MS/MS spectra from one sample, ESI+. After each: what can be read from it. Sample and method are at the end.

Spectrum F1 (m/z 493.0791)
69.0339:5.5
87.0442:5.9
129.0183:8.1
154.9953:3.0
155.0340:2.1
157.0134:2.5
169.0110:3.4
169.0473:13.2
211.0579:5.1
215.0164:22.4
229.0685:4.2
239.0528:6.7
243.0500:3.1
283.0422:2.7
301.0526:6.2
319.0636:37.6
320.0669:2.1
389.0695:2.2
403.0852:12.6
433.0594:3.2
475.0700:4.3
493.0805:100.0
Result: Ion C16H22NaO16+, likely [M+Na]+ of C16H22O16; structure open. Likely class: Carboxylic acids and derivatives. Eluted at 72 s.
Possible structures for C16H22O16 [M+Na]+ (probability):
  O=C(O)CC(O)(CC(=O)OCC(O)C(O)COC(=O)CC(O)(CC(=O)O)C(=O)O)C(=O)O (in silico): 18%
  O=C(O)CC(O)(CC(=O)OCC(O)C(CO)OC(=O)CC(O)(CC(=O)O)C(=O)O)C(=O)O (in silico): 3%
  none of these: 79%

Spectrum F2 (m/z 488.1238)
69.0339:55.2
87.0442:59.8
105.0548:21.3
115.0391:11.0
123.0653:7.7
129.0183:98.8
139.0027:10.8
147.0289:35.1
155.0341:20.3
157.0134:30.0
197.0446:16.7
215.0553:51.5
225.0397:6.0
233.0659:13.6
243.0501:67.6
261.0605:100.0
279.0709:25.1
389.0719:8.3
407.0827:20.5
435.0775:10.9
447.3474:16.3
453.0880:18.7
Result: Assigned ions: 261.0605 C10H13O8+, 243.0501 C10H11O7+, 129.0183 C5H5O4+. The ion is C16H26NO16+. Likely class: Carboxylic acids and derivatives. Eluted at 74 s.

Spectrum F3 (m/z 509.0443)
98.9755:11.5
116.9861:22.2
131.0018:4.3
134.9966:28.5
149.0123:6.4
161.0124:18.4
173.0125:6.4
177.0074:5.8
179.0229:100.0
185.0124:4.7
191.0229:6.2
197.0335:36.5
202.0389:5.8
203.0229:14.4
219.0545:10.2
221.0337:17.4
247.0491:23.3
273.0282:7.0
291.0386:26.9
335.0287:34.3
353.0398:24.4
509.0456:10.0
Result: No annotation. Eluted at 81 s.

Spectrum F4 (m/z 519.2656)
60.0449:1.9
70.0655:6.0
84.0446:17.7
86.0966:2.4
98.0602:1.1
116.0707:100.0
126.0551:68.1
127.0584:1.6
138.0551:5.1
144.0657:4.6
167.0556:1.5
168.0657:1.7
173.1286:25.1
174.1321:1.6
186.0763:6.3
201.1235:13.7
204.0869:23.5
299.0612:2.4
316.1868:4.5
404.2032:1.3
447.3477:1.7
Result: Assigned ions: 173.1286 C8H17N2O2+, 126.0551 C6H8NO2+, 116.0707 C5H10NO2+. Ion C22H39N4O10+, likely [M+H]+ of C22H38N4O10; structure open. Likely class: Carboxylic acids and derivatives. Eluted at 276 s.

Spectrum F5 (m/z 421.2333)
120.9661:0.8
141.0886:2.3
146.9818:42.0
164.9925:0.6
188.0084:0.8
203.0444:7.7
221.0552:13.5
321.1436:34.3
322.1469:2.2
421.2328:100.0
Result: Ion C18H39NaO7P+, likely [M+Na]+ of C18H39O7P; structure open. Likely class: Organic phosphoric acids and derivatives. Eluted at 3362 s.
Possible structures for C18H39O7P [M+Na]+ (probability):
  Tri(butoxyethyl)phosphate, CCCCOCCOP(=O)(OCCOCCCC)OCCOCCCC: 17%
  none of these: 83%

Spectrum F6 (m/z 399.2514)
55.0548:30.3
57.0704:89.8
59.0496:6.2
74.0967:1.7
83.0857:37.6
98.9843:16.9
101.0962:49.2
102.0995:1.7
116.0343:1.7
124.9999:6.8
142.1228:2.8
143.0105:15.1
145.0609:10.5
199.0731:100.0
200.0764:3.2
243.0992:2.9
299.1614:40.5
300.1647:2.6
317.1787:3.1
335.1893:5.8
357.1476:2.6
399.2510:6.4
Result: C18H39O7P, seen as [M+H]+; assigned to Tri(butoxyethyl)phosphate, CCCCOCCOP(=O)(OCCOCCCC)OCCOCCCC. Likely class: Organic phosphoric acids and derivatives. Eluted at 3363 s.
Possible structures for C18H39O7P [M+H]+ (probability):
  Tri(butoxyethyl)phosphate, CCCCOCCOP(=O)(OCCOCCCC)OCCOCCCC: 97%
  none of these: 3%

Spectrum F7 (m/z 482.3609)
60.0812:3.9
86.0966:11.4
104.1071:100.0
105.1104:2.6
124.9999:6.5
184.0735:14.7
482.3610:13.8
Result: LPC O-16:0, C24H52NO6P, [M+H]+ (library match). Belongs to ether lysophosphatidylcholine. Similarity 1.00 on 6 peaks. Eluted at 3502 s.

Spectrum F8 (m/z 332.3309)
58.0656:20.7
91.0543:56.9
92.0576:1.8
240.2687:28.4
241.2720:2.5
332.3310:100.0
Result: Benzyl-dimethyl-tetradecylammonium, CCCCCCCCCCCCCC[N+](C)(C)Cc1ccccc1 or a close isomer (C23H42N, [M]+). Likely class: Benzene and substituted derivatives. Eluted at 3670 s.
Possible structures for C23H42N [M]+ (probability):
  Benzyl-dimethyl-tetradecylammonium, CCCCCCCCCCCCCC[N+](C)(C)Cc1ccccc1: 97%
  none of these: 3%

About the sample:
Sample origin: Micrurus clarki
MS platform: Q Exactive
Preparation in this study: Venom analysed by top-down LC-MS/MS on a Q Exactive, either native or after disulfide reduction.
Run details: treatment: native (no reduction); material: venom
Project: Micrurus Top-down Venom Proteomics
Accession: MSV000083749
